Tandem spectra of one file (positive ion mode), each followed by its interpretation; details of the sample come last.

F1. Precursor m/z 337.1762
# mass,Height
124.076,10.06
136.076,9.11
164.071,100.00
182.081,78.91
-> The ion is C17H25N2O5+. This ion alone may not settle the call. tR 2.6 min.

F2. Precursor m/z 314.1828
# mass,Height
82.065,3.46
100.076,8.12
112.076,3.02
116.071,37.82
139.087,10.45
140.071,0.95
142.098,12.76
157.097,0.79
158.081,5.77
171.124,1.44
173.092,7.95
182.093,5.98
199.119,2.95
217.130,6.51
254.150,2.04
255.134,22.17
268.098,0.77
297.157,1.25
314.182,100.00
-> Fragment formulas: 255.134 C12H19N2O4+, 142.098 C6H12N3O+, 139.087 C7H11N2O+, 116.071 C5H10NO2+. C13H24N5O4+; most likely C13H23N5O4 as [M+H]+. No structure assigned. Class: Carboxylic acids and derivatives. tR 0.9 min.
Possible structures for C13H23N5O4 [M+H]+ (probability): NC(N)=NCCCCC(=O)NCC(=O)N1CCCC1C(=O)O (in silico), p=20%; other, p=80%

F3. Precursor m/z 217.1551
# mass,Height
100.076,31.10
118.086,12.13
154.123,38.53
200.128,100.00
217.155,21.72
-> C10H21N2O3+; most likely C10H20N2O3 as [M+H]+. No structure assigned. Class: Carboxylic acids and derivatives. tR 0.9 min.
Possible structures for C10H20N2O3 [M+H]+ (probability): 2-(5-aminopentanoylamino)-3-methylbutanoic acid, CC(C)C(NC(=O)CCCCN)C(=O)O, p=15%; other, p=85%

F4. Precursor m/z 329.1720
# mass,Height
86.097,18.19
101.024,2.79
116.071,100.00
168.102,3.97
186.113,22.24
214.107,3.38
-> Fragment formulas: 186.113 C9H16NO3+, 116.071 C5H10NO2+. C15H25N2O6+; most likely C15H24N2O6 as [M+H]+. No structure assigned. Class: Carboxylic acids and derivatives. tR 2.3 min.
Possible structures for C15H24N2O6 [M+H]+ (probability): CCC(C)C(NC(=O)CCC(=O)O)C(=O)N1CCCC1C(=O)O (in silico), p=16%; CC(C)CC(NC(=O)CC(O)C=O)C(=O)N1CCCC1C(=O)O, p=5%; other, p=79%

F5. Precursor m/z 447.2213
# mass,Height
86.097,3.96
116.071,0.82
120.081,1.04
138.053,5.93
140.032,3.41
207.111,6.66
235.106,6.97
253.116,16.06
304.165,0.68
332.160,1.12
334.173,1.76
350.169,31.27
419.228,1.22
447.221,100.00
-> C20H32N4NaO6+; most likely C20H32N4O6 as [M+Na]+. No structure assigned. tR 2.3 min.

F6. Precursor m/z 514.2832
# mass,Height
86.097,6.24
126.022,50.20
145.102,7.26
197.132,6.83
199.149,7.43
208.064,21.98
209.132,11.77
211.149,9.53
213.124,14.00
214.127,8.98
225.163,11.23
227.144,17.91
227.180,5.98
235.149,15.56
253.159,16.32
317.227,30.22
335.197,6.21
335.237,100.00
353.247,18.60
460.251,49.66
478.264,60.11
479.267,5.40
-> Fragments: 478.264 C26H40NO5S+, 335.237 C24H31O+. The ion is C26H44NO7S+. Class: Steroids and steroid derivatives. tR 2.7 min.

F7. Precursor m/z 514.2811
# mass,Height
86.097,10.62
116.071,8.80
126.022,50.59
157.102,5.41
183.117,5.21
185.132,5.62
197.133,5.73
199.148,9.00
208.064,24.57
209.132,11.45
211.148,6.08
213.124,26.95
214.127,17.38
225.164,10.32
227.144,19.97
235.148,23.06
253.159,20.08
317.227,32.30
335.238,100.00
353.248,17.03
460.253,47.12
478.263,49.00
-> Neutral losses: H4O2 (two waters) to 478.263. Level 3: C26H43NO7S | [M+H]+ | C1(C(C)CCC(=O)NCCS(=O)(=O)O)CCC2C3C(O)CC4CC(=O)CCC4(C)C3CC(O)C12C or isomer. tR 2.6 min.

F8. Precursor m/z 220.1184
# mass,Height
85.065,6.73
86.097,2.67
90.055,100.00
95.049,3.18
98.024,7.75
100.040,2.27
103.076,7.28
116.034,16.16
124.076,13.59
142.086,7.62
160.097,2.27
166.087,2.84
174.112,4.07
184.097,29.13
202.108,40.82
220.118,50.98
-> Neutral losses: H2O (water) to 202.108, H4O2 (two waters) to 184.097. [M+H]+ of pantothenic acid (C9H17NO5); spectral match. CC(C)(CO)C(O)C(=O)NCCC(=O)O. tR 1.1 min.

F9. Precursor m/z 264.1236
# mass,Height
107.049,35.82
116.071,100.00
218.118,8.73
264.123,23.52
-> C14H18NO4+; most likely C14H17NO4 as [M+H]+. No structure assigned. Class: Carboxylic acids and derivatives. tR 2.3 min.
Possible structures for C14H17NO4 [M+H]+ (probability): O=C(O)C1CCCN1C(=O)CCc1ccc(O)cc1 (in silico), p=21%; other, p=79%

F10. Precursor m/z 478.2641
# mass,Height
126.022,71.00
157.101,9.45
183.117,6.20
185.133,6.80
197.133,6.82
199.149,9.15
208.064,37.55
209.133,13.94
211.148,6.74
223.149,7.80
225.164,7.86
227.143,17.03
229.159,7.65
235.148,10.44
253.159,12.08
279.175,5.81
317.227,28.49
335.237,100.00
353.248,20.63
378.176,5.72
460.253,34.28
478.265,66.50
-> Peaks explained: 460.253 C26H38NO4S+, 335.237 C24H31O+, 208.064 C7H14NO4S+, 126.022 C2H8NO3S+. The ion is C26H40NO5S+. tR 2.6 min.

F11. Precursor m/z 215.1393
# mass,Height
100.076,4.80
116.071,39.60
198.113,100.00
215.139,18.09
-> C10H19N2O3+; most likely C10H18N2O3 as [M+H]+. No structure assigned. tR 0.6 min.

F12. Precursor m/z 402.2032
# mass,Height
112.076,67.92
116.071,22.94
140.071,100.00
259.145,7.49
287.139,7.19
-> Main product ions: 259.145 C15H19N2O2+, 140.071 C7H10NO2+, 116.071 C5H10NO2+, 112.076 C6H10NO+. C21H28N3O5+; most likely C21H27N3O5 as [M+H]+. No structure assigned. Class: Polypeptides. tR 2.6 min.
Possible structures for C21H27N3O5 [M+H]+ (probability): CC(=O)N1CCCC1C(=O)NC(Cc1ccccc1)C(=O)N1CCCC1C(=O)O (in silico), p=20%; other, p=80%

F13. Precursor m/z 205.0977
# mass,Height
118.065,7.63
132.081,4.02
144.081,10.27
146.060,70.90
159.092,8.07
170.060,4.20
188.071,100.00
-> Losses: H3N (ammonia) to 188.071. C11H12N2O2, seen as [M+H]+. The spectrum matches Tryptophan, NC(Cc1c[nH]c2ccccc12)C(=O)O (MSI level 2). Could also be O=C(O)CNCc1c[nH]c2ccccc12. Compound class: Indoles and derivatives. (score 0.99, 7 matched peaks). tR 1.9 min.

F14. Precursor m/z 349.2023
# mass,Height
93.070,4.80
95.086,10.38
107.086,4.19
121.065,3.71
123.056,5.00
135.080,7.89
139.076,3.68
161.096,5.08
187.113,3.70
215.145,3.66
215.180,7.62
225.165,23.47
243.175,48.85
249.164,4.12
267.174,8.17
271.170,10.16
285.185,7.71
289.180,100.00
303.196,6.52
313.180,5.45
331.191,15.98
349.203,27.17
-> Fragment formulas: 331.191 C20H27O4+, 289.180 C18H25O3+, 271.170 C18H23O2+, 243.175 C17H23O+, 225.165 C17H21+, 95.086 C7H11+. The ion is C20H29O5+. tR 2.5 min.

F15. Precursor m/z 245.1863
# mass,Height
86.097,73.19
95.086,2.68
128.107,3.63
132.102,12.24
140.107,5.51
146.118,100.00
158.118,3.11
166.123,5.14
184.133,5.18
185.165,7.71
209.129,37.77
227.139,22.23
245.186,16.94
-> C12H25N2O3+; most likely C12H24N2O3 as [M+H]+. No structure assigned. Class: Carboxylic acids and derivatives. tR 2.2 min.
Possible structures for C12H24N2O3 [M+H]+ (probability): COC(=O)C(CC(C)C)NC(=O)C(N)C(C)C, p=12%; other, p=88%

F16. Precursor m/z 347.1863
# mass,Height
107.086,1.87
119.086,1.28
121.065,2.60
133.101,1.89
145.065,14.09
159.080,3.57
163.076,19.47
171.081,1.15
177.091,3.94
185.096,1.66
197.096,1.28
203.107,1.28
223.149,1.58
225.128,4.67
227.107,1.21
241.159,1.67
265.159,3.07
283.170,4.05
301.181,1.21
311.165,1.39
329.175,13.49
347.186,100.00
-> Fragment formulas: 163.076 C10H11O2+, 145.065 C10H9O+. The ion is C20H27O5+. tR 2.4 min.

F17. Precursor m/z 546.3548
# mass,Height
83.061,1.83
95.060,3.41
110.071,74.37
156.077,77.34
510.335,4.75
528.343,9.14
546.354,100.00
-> Main product ions: 528.343 C30H46N3O5+, 510.335 C30H44N3O4+, 156.077 C6H10N3O2+, 110.071 C5H8N3+, 95.060 C5H7N2+. C30H48N3O6+; most likely C30H47N3O6 as [M+H]+. No structure assigned. Class: Steroids and steroid derivatives. tR 2.6 min.
Possible structures for C30H47N3O6 [M+H]+ (probability): His-CA, CC(CCC(=O)NC(Cc1cnc[nH]1)C(=O)O)C1CCC2C3C(O)CC4CC(O)CCC4(C)C3CC(O)C12C, p=14%; His-bMCA, CC(CCC(=O)NC(Cc1cnc[nH]1)C(=O)O)C1CCC2C3C(O)C(O)C4CC(O)CCC4(C)C3CCC12C (in silico), p=8%; other, p=78%

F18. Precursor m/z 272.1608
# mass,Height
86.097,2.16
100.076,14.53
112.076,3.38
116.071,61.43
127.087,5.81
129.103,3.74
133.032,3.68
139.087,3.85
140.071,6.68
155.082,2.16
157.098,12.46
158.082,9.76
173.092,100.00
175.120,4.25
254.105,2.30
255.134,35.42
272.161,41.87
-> Assigned ions: 255.134 C12H19N2O4+, 173.092 C7H13N2O3+, 158.082 C7H12NO3+, 157.098 C7H13N2O2+, 116.071 C5H10NO2+, 100.076 C5H10NO+. C12H22N3O4+; most likely C12H21N3O4 as [M+H]+. No structure assigned. Class: Carboxylic acids and derivatives. tR 0.7 min.

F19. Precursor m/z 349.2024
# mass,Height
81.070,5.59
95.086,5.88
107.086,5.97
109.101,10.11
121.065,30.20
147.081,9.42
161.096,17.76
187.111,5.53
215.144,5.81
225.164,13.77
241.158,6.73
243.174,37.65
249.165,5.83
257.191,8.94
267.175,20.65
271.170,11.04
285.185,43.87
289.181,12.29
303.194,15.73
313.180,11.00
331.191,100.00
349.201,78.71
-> Main product ions: 331.191 C20H27O4+, 285.185 C19H25O2+, 243.174 C17H23O+, 121.065 C8H9O+. C20H29O5+; most likely C20H28O5 as [M+H]+. No structure assigned. tR 2.7 min.

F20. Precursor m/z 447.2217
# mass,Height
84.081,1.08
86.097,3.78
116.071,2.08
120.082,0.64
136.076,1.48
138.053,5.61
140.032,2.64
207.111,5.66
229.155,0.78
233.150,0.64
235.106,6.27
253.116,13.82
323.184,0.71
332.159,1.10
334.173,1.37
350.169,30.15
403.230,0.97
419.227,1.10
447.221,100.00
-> Assigned ions: 350.169 C15H25N3NaO5+, 253.116 C10H18N2NaO4+, 235.106 C10H16N2NaO3+, 207.111 C9H16N2NaO2+. C20H32N4NaO6+; most likely C20H32N4O6 as [M+Na]+. No structure assigned. Class: Polypeptides. tR 2.1 min.

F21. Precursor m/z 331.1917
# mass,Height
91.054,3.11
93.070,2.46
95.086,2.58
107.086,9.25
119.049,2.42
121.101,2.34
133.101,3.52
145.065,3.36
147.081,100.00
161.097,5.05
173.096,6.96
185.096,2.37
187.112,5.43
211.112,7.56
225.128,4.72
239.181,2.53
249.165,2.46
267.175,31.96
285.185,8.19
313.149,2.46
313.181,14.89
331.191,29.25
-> Main product ions: 313.181 C20H25O3+, 267.175 C19H23O+, 147.081 C10H11O+. The ion is C20H27O4+. tR 2.8 min.

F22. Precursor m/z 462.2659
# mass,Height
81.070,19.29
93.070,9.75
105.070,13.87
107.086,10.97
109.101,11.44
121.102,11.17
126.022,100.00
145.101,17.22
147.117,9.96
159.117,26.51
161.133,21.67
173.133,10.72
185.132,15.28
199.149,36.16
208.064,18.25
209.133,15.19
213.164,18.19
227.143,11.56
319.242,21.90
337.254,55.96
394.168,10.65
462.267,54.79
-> Assigned ions: 337.254 C24H33O+, 126.022 C2H8NO3S+. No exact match. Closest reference: taurohyocholic acid, CC(CCC(=O)NCCS(=O)(=O)O)C1CCC2C3C(O)C(O)C4CC(O)CCC4(C)C3CCC12C ([M+H-2H2O]+ 480.2778), shifted by -18.0106 (-H2O). Ion formula C26H40NO4S+. The link is tentative. tR 3.0 min.

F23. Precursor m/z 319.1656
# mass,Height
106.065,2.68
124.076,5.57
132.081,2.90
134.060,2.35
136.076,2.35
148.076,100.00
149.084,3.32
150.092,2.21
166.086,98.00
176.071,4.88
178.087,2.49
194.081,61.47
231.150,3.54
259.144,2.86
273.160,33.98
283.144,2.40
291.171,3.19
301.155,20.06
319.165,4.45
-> Main product ions: 194.081 C10H12NO3+, 166.086 C9H12NO2+, 148.076 C9H10NO+. C17H23N2O4+; most likely C17H22N2O4 as [M+H]+. No structure assigned. tR 2.8 min.

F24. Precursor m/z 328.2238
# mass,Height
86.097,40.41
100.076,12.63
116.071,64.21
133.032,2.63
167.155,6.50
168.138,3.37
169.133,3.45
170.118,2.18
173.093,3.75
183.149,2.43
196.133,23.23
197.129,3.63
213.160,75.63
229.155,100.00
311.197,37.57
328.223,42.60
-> Fragments: 229.155 C11H21N2O3+, 213.160 C11H21N2O2+, 116.071 C5H10NO2+, 86.097 C5H12N+. C16H30N3O4+; most likely C16H29N3O4 as [M+H]+. No structure assigned. Class: Carboxylic acids and derivatives. tR 2.2 min.
Possible structures for C16H29N3O4 [M+H]+ (probability): Val-Leu-Pro, CC(C)CC(NC(=O)C(N)C(C)C)C(=O)N1CCCC1C(=O)O, p=15%; Val-Ile-Pro, CCC(C)C(NC(=O)C(N)C(C)C)C(=O)N1CCCC1C(=O)O, p=10%; Ile-Val-Pro, CCC(C)C(N)C(=O)NC(C(=O)N1CCCC1C(=O)O)C(C)C, p=5%; Leu-Val-Pro, CC(C)CC(N)C(=O)NC(C(=O)N1CCCC1C(=O)O)C(C)C, p=5%; other, p=65%

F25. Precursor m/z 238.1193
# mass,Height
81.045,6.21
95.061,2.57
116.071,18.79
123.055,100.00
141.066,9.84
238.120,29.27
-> Main product ions: 141.066 C6H9N2O2+, 123.055 C6H7N2O+, 116.071 C5H10NO2+. C11H16N3O3+; most likely C11H15N3O3 as [M+H]+. No structure assigned. Class: Carboxylic acids and derivatives. tR 0.8 min.
Possible structures for C11H15N3O3 [M+H]+ (probability): O=C(O)C1CCCN1C(=O)CCc1c[nH]cn1 (in silico), p=21%; other, p=79%

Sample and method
Species: Mus musculus
MS platform: Q Exactive
Study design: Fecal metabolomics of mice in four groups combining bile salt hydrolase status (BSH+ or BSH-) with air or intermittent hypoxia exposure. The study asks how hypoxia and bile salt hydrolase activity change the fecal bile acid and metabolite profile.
Material: feces
Study: IHCair BSH mouse fecal QE
MassIVE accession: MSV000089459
